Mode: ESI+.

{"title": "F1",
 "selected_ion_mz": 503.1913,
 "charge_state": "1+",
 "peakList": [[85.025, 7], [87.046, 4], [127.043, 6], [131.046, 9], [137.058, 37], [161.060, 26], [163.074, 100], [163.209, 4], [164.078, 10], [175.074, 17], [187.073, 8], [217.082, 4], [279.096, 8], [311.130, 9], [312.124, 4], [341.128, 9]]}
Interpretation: Ion formula C26H31O10+; adduct and structure open. Retention time: 5.0 min.
Assigned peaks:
- 137.058 = C8H9O2+
- 161.060 = C10H9O2+
- 163.074 = C10H11O2+
- 175.074 = C11H11O2+
- 311.130 = C12H23O9+

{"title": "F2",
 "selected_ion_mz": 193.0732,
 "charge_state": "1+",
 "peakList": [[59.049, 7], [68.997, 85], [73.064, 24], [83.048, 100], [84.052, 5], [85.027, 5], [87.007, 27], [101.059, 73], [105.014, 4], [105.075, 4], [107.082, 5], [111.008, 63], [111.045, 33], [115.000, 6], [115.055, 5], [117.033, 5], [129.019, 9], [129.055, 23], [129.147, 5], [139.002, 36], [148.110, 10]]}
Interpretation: C7H13O6+; most likely C7H12O6 as [M+H]+. No structure assigned. Retention time: 1.0 min.
Assigned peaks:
- 59.049 = C3H7O+
- 68.997 = C3HO2+
- 73.064 = C4H9O+
- 83.048 = C5H7O+
- 85.027 = C4H5O2+
- 87.007 = C3H3O3+
- 101.059 = C5H9O2+ (loss of C2H4O4)
- 111.008 = C5H3O3+ (loss of C2H10O3)
- 111.045 = C6H7O2+ (loss of CH6O4)
- 129.019 = C5H5O4+ (loss of C2H8O2)
- 129.055 = C6H9O3+ (loss of CH2O2 + H2O)

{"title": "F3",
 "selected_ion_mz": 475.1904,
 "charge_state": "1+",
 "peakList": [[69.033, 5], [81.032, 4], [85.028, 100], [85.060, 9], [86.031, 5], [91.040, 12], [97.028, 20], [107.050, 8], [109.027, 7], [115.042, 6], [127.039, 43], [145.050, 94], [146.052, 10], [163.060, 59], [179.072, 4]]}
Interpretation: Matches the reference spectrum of amygdalin. Formula C20H27NO11, ion [M+NH4]+, structure N#CC(OC1OC(COC2OC(CO)C(O)C(O)C2O)C(O)C(O)C1O)c1ccccc1. A positional isomer or stereoisomer could give the same spectrum. (Organooxygen compounds). Retention time: 3.5 min.
Assigned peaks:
- 69.033 = C4H5O+
- 85.028 = C4H5O2+
- 91.040 = C3H7O3+
- 97.028 = C5H5O2+
- 107.050 = C7H7O+
- 109.027 = C6H5O2+
- 127.039 = C6H7O3+
- 145.050 = C6H9O4+
- 163.060 = C6H11O5+

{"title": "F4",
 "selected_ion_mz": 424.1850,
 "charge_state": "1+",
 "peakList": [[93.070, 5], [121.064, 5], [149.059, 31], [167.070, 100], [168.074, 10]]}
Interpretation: C17H30NO11+; most likely C17H26O11 as [M+NH4]+. No structure assigned. Class: Prenol lipids. Retention time: 3.8 min.
Ranked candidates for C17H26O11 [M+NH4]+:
- 8-O-acetylharpagide, CC(=O)OC1(C)CC(O)C2(O)C=COC(OC3OC(CO)C(O)C(O)C3O)C12, p=0.09
- CC(=O)OC1(C)C(O)C(O)C2C=COC(OC3OC(CO)C(O)C(O)C3O)C21, p=0.04
- not listed, p=0.87
Assigned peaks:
- 93.070 = C7H9+
- 121.064 = C8H9O+
- 149.059 = C9H9O2+
- 167.070 = C9H11O3+

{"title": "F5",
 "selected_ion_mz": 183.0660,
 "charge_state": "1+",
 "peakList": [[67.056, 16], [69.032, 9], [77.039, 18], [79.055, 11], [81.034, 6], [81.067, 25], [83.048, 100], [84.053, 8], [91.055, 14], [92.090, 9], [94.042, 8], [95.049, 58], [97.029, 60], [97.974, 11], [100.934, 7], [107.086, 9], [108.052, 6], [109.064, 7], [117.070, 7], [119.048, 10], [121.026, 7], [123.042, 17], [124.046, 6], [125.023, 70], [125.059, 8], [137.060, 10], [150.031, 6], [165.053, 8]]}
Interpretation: Ion formula C9H11O4+; adduct and structure open. Retention time: 5.7 min.
Assigned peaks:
- 67.056 = C5H7+
- 69.032 = C4H5O+
- 77.039 = C6H5+
- 79.055 = C6H7+
- 81.034 = C5H5O+
- 83.048 = C5H7O+
- 91.055 = C7H7+ (loss of C2H4O4)
- 95.049 = C6H7O+ (loss of C3H4O3)
- 97.029 = C5H5O2+ (loss of C4H6O2)
- 109.064 = C7H9O+ (loss of C2H2O3)
- 119.048 = C8H7O+ (loss of CH2O2 + H2O)
- 123.042 = C7H7O2+ (loss of C2H4O2)
- 125.023 = C6H5O3+ (loss of C3H6O)
- 125.059 = C7H9O2+ (loss of C2H2O2)
- 137.060 = C8H9O2+ (loss of CH2O2)
- 165.053 = C9H9O3+ (loss of H2O)

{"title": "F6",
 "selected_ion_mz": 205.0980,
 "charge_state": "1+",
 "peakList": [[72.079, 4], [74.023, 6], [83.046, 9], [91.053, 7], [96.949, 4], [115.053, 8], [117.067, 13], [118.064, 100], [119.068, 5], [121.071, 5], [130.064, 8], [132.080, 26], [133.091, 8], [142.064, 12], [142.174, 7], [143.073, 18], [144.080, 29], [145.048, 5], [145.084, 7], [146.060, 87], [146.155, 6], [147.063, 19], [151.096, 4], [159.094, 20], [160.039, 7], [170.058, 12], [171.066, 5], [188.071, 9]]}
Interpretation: C11H12N2O2, [M+H]+: Tryptophan or an isomer (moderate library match). [nH]1cc(CC(N)C(=O)O)c2ccccc12. Retention time: 1.5 min.
Assigned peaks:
- 74.023 = C2H4NO2+
- 91.053 = C7H7+
- 115.053 = C9H7+ (loss of C2H6N2O2)
- 118.064 = C8H8N+ (loss of C3H5NO2)
- 130.064 = C9H8N+ (loss of C2H5NO2)
- 132.080 = C9H10N+ (loss of C2H3NO2)
- 142.064 = C10H8N+ (loss of CH5NO2)
- 144.080 = C10H10N+ (loss of CH3NO2)
- 146.060 = C9H8NO+ (loss of C2H5NO)
- 188.071 = C11H10NO2+ (loss of NH3)

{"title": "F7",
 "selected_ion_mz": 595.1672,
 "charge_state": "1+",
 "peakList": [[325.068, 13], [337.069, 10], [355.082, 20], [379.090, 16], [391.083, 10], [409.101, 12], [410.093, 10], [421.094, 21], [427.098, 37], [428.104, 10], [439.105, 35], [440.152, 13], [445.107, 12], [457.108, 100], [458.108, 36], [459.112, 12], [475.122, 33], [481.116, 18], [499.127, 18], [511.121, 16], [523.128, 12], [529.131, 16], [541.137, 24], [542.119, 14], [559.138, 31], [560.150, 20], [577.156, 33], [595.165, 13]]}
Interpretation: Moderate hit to Vicenin 2, O=c1cc(-c2ccc(O)cc2)oc2c(C3OC(CO)C(O)C(O)C3O)c(O)c(C3OC(CO)C(O)C(O)C3O)c(O)c12; C27H30O15 as [M+H]+. The formula is firmer than the structure. The spectrum does not separate it from 5,7-dihydroxy-3-(4-hydroxyphenyl)-6,8-bis[3,4,5-trihydroxy-6-(hydroxymethyl)oxan-2-yl]chromen-4-one (O=c1c(-c2ccc(O)cc2)coc2c(C3OC(CO)C(O)C(O)C3O)c(O)c(C3OC(CO)C(O)C(O)C3O)c(O)c12). Retention time: 4.4 min.
Assigned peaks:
- 325.068 = C18H13O6+
- 337.069 = C19H13O6+
- 355.082 = C19H15O7+
- 391.083 = C15H19O12+
- 421.094 = C16H21O13+
- 427.098 = C22H19O9+
- 439.105 = C16H23O14+
- 457.108 = C23H21O10+
- 475.122 = C23H23O11+
- 499.127 = C25H23O11+ (loss of C2H8O4)
- 511.121 = C26H23O11+ (loss of CH8O4)
- 529.131 = C26H25O12+ (loss of CH6O3)
- 541.137 = C27H25O12+ (loss of 3 H2O)
- 577.156 = C27H29O14+ (loss of H2O)
- 595.165 = C27H31O15+ precursor

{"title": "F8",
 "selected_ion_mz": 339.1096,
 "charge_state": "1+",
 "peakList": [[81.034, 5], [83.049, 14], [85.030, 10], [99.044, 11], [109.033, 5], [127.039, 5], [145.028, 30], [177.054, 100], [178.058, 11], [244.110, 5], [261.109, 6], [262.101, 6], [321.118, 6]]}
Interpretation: Ion formula C16H19O8+; adduct and structure open. Retention time: 5.2 min.
Assigned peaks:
- 81.034 = C5H5O+
- 83.049 = C5H7O+
- 99.044 = C5H7O2+
- 127.039 = C6H7O3+
- 145.028 = C9H5O2+
- 177.054 = C10H9O3+

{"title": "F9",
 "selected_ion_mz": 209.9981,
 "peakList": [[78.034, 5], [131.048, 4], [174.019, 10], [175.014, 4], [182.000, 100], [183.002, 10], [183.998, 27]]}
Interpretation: Not annotated. Retention time: 1.9 min.

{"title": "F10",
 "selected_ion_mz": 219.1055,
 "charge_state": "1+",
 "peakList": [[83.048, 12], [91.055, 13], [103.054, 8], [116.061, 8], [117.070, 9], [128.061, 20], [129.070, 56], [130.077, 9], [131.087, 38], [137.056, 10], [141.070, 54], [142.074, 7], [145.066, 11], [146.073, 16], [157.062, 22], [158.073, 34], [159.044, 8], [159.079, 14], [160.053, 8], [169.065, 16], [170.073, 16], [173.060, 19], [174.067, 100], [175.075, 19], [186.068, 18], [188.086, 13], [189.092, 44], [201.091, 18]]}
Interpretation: Ion formula C13H15O3+; adduct and structure open. Retention time: 6.1 min.
Assigned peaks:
- 83.048 = C5H7O+
- 91.055 = C7H7+
- 103.054 = C8H7+
- 117.070 = C9H9+
- 129.070 = C10H9+ (loss of C3H6O3)
- 131.087 = C10H11+ (loss of C3H4O3)
- 141.070 = C11H9+ (loss of C2H6O3)
- 145.066 = C10H9O+ (loss of C3H6O2)
- 159.044 = C10H7O2+ (loss of C3H8O)
- 159.079 = C11H11O+ (loss of C2H4O2)
- 169.065 = C12H9O+ (loss of CH6O2)
- 173.060 = C11H9O2+ (loss of C2H6O)
- 175.075 = C11H11O2+ (loss of C2H4O)
- 189.092 = C12H13O2+ (loss of CH2O)
- 201.091 = C13H13O2+ (loss of H2O)

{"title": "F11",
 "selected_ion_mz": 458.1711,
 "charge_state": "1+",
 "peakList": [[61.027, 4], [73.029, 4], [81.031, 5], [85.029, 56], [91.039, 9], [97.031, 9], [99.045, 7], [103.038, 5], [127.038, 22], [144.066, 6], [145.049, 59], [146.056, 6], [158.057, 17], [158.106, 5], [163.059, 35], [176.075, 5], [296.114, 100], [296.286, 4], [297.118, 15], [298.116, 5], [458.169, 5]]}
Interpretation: [M+H]+ of C20H27NO11: amygdalin, N#CC(OC1OC(COC2OC(CO)C(O)C(O)C2O)C(O)C(O)C1O)c1ccccc1, or an isomer much like it. Class: Organooxygen compounds. Retention time: 3.6 min.
Ranked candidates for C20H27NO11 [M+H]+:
- amygdalin, N#CC(OC1OC(COC2OC(CO)C(O)C(O)C2O)C(O)C(O)C1O)c1ccccc1, p=0.10
- not listed, p=0.90
Assigned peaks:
- 61.027 = C2H5O2+
- 73.029 = C3H5O2+
- 85.029 = C4H5O2+
- 91.039 = C3H7O3+
- 99.045 = C5H7O2+
- 103.038 = C4H7O3+
- 127.038 = C6H7O3+
- 144.066 = C6H10NO3+
- 145.049 = C6H9O4+
- 163.059 = C6H11O5+
- 296.114 = C14H18NO6+
- 458.169 = C20H28NO11+ precursor

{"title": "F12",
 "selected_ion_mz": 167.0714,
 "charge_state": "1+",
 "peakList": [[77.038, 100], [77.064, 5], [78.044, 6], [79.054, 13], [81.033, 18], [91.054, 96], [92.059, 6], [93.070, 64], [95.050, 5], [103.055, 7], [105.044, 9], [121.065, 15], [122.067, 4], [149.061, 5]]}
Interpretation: Ion formula C9H11O3+; adduct and structure open. Retention time: 3.8 min.
Assigned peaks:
- 77.038 = C6H5+ (loss of C3H6O3)
- 79.054 = C6H7+ (loss of C3H4O3)
- 81.033 = C5H5O+ (loss of C4H6O2)
- 91.054 = C7H7+ (loss of C2H4O3)
- 93.070 = C7H9+ (loss of C2H2O3)
- 95.050 = C6H7O+ (loss of C3H4O2)
- 103.055 = C8H7+ (loss of CH2O2 + H2O)
- 121.065 = C8H9O+ (loss of CH2O2)

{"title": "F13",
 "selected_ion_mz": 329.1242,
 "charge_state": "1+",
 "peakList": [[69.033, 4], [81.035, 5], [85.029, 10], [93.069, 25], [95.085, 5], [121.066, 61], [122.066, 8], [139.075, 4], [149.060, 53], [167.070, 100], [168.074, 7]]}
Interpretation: Ion formula C15H21O8+; adduct and structure open. Retention time: 3.6 min.
Assigned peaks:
- 69.033 = C4H5O+
- 81.035 = C5H5O+
- 85.029 = C4H5O2+
- 93.069 = C7H9+
- 95.085 = C7H11+
- 121.066 = C8H9O+
- 139.075 = C8H11O2+
- 149.060 = C9H9O2+
- 167.070 = C9H11O3+

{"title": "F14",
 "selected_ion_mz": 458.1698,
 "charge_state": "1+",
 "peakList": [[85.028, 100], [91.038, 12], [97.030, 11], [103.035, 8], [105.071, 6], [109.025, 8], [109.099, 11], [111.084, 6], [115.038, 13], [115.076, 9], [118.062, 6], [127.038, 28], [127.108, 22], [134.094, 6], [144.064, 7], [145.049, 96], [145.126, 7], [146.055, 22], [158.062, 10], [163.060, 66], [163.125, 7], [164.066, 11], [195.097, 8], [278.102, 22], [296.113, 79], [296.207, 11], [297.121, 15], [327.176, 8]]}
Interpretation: Level 3: C20H27NO11 | [M+H]+ | amygdalin or isomer | N#CC(OC1OC(COC2OC(CO)C(O)C(O)C2O)C(O)C(O)C1O)c1ccccc1. Retention time: 4.1 min.
Assigned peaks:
- 85.028 = C4H5O2+
- 91.038 = C3H7O3+
- 115.038 = C5H7O3+
- 127.038 = C6H7O3+
- 144.064 = C6H10NO3+
- 145.049 = C6H9O4+
- 163.060 = C6H11O5+
- 278.102 = C14H16NO5+
- 296.113 = C14H18NO6+

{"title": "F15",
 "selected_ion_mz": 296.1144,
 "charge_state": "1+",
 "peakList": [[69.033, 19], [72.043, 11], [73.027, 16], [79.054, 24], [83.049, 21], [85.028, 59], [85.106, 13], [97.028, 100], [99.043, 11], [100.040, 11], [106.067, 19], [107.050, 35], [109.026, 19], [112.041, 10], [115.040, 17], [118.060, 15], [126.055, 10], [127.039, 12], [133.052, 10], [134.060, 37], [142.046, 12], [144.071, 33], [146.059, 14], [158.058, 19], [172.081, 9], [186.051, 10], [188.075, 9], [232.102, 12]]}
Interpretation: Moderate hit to Prulaurasin, O(C(C#N)c1ccccc1)C1OC(CO)C(O)C(O)C1O; C14H17NO6 as [M+H]+. The formula is firmer than the structure. Class: Organic oxygen compounds > Organooxygen compounds. Co-elutes with F14, which gives this ion as a fragment: possibly formed in the source. Retention time: 4.0 min.
Assigned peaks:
- 69.033 = C4H5O+
- 72.043 = C3H6NO+
- 73.027 = C3H5O2+
- 79.054 = C6H7+
- 85.028 = C4H5O2+
- 97.028 = C5H5O2+
- 99.043 = C5H7O2+
- 100.040 = C4H6NO2+
- 107.050 = C7H7O+
- 115.040 = C5H7O3+
- 126.055 = C6H8NO2+
- 127.039 = C6H7O3+
- 134.060 = C8H8NO+
- 146.059 = C9H8NO+

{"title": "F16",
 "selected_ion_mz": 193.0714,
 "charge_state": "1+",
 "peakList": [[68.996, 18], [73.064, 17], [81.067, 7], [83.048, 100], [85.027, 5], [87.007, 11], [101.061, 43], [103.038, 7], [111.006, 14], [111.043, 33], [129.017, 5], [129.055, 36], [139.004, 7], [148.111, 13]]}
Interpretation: C7H13O6+; most likely C7H12O6 as [M+H]+. No structure assigned. Retention time: 1.3 min.
Assigned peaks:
- 68.996 = C3HO2+
- 73.064 = C4H9O+
- 83.048 = C5H7O+
- 85.027 = C4H5O2+
- 87.007 = C3H3O3+
- 101.061 = C5H9O2+ (loss of C2H4O4)
- 103.038 = C4H7O3+ (loss of C3H6O3)
- 111.006 = C5H3O3+ (loss of C2H10O3)
- 111.043 = C6H7O2+ (loss of CH6O4)
- 129.017 = C5H5O4+ (loss of C2H8O2)
- 129.055 = C6H9O3+ (loss of CH2O2 + H2O)

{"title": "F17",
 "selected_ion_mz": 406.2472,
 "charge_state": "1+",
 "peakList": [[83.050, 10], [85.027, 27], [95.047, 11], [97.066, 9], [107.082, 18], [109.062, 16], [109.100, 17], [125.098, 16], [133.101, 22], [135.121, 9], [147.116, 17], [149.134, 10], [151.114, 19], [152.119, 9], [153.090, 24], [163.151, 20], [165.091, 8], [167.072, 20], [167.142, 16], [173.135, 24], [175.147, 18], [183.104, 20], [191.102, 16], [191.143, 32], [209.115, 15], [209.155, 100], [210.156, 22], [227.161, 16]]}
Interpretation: Ion formula C19H36NO8+; adduct and structure open. Retention time: 4.2 min.
Assigned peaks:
- 83.050 = C5H7O+
- 85.027 = C4H5O2+
- 97.066 = C6H9O+
- 109.100 = C8H13+
- 133.101 = C10H13+
- 147.116 = C11H15+
- 153.090 = C9H13O2+
- 165.091 = C10H13O2+
- 167.142 = C11H19O+
- 175.147 = C13H19+
- 191.143 = C13H19O+
- 209.115 = C12H17O3+
- 209.155 = C13H21O2+

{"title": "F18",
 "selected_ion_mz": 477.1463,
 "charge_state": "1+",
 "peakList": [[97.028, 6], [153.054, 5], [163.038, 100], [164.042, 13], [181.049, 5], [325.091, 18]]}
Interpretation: Ion formula C23H25O11+; adduct and structure open. Class: Cinnamic acids and derivatives. Retention time: 4.9 min.
Assigned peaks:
- 97.028 = C5H5O2+
- 153.054 = C8H9O3+
- 163.038 = C9H7O3+
- 181.049 = C9H9O4+
- 325.091 = C15H17O8+

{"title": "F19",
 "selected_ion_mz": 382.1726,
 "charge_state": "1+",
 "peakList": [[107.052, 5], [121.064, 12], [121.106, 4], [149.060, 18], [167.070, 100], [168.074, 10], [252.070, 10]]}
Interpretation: C15H28NO10+; most likely C15H24O10 as [M+NH4]+. No structure assigned. Retention time: 1.2 min.
Ranked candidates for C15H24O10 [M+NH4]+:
- Harpagide, CC1(O)CC(O)C2(O)C=COC(OC3OC(CO)C(O)C(O)C3O)C12, p=0.15
- CC1(O)C(O)CC2(O)C=COC(OC3OC(CO)C(O)C(O)C3O)C21, p=0.03
- not listed, p=0.82
Assigned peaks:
- 121.064 = C8H9O+
- 149.060 = C9H9O2+
- 167.070 = C9H11O3+
- 252.070 = C8H14NO8+

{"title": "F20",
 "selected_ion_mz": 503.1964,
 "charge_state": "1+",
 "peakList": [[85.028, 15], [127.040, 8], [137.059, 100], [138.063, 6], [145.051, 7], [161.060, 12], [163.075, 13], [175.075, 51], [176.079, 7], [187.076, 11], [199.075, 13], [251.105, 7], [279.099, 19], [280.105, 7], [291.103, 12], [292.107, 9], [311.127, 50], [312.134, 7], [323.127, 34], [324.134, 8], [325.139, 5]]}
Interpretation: Ion formula C26H31O10+; adduct and structure open. Retention time: 6.4 min.
Assigned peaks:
- 85.028 = C4H5O2+
- 127.040 = C6H7O3+
- 137.059 = C8H9O2+
- 161.060 = C10H9O2+
- 163.075 = C10H11O2+
- 175.075 = C11H11O2+
- 187.076 = C12H11O2+
- 199.075 = C13H11O2+
- 251.105 = C17H15O2+
- 279.099 = C18H15O3+
- 291.103 = C19H15O3+
- 311.127 = C19H19O4+
- 323.127 = C20H19O4+

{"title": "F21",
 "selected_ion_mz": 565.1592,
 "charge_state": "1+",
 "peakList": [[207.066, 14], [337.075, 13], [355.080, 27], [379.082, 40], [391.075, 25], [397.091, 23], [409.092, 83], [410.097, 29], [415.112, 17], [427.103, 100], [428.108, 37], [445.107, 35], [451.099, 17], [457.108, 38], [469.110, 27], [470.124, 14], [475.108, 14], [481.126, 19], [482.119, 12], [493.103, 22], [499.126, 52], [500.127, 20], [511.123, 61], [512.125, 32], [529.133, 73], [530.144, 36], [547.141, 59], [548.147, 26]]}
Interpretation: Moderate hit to Isoschaftoside, O=c1cc(-c2ccc(O)cc2)oc2c(C3OC(CO)C(O)C(O)C3O)c(O)c(C3OCC(O)C(O)C3O)c(O)c12; C26H28O14 as [M+H]+. The formula is firmer than the structure. Retention time: 4.9 min.
Assigned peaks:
- 337.075 = C12H17O11+
- 355.080 = C19H15O7+
- 397.091 = C21H17O8+
- 451.099 = C24H19O9+
- 457.108 = C23H21O10+
- 469.110 = C24H21O10+ (loss of C2H8O4)
- 475.108 = C19H23O14+ (loss of C7H6)
- 499.126 = C25H23O11+ (loss of CH6O3)
- 511.123 = C26H23O11+ (loss of 3 H2O)
- 529.133 = C26H25O12+ (loss of 2 H2O)
- 547.141 = C26H27O13+ (loss of H2O)

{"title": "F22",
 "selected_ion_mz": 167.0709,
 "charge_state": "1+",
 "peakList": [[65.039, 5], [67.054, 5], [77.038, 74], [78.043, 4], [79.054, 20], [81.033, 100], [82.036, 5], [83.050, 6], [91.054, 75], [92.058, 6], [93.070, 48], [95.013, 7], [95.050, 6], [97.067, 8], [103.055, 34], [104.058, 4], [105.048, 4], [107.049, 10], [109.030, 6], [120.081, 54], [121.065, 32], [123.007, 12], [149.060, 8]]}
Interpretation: Precursor ion composition C9H11O3+; no structure assigned. Retention time: 0.9 min.
Assigned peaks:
- 65.039 = C5H5+
- 67.054 = C5H7+
- 77.038 = C6H5+ (loss of C3H6O3)
- 79.054 = C6H7+ (loss of C3H4O3)
- 81.033 = C5H5O+ (loss of C4H6O2)
- 83.050 = C5H7O+ (loss of C4H4O2)
- 91.054 = C7H7+ (loss of C2H4O3)
- 93.070 = C7H9+ (loss of C2H2O3)
- 95.013 = C5H3O2+ (loss of C4H8O)
- 95.050 = C6H7O+ (loss of C3H4O2)
- 103.055 = C8H7+ (loss of CH2O2 + H2O)
- 107.049 = C7H7O+ (loss of C2H4O2)
- 109.030 = C6H5O2+ (loss of C3H6O)
- 121.065 = C8H9O+ (loss of CH2O2)
- 149.060 = C9H9O2+ (loss of H2O)

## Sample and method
The study covers: Myoporeae, Eremophila, Bontia daphnoides, Myoporum
MS platform: micrOTOF-Q II
Material: leaf extract
Dataset: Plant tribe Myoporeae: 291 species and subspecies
